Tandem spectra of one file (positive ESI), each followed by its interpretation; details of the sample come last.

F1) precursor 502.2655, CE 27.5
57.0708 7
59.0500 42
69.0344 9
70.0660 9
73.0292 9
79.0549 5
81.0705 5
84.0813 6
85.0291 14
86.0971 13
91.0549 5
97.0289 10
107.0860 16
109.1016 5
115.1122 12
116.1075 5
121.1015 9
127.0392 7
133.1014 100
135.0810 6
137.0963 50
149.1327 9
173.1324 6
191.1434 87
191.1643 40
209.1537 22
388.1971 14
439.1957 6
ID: Ion C24H40NO10+, likely [M+NH4]+ of C24H36O10; structure open. Likely class: Fatty Acyls.

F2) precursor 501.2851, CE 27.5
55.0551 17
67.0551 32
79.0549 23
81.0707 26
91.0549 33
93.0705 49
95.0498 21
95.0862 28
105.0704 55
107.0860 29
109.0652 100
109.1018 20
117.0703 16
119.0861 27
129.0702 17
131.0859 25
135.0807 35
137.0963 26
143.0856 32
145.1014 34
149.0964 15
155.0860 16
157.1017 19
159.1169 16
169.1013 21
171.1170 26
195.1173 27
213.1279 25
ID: Level 3: related to the [M+H]+ ion of 3-Deoxy-3Beta-Hydroxyangolensic Acid Methyl Ester, C=C1C2CCC3(C)C(c4ccoc4)OC(=O)CC13OC1CC(O)C(C)(C)C(CC(=O)OC)C12C, with +C2H4 (+28.0313 Da). (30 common, 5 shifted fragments) That gives C29H40O7 ([M+H]+). The formula is firmer than the structure.

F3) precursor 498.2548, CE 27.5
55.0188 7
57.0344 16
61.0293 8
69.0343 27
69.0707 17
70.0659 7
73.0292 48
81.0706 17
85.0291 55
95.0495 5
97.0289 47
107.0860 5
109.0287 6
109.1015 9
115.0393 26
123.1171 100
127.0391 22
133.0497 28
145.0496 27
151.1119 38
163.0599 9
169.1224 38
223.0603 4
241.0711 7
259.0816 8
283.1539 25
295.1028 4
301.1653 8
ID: Ion C21H40NO12+, likely [M+NH4]+ of C21H36O12; structure open.

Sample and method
Organism listed for the study: Begonia cucullata
MS platform: Q Exactive
Title: Reference metabolome of Begonia cucullata, several tissues, redundant spectra removed
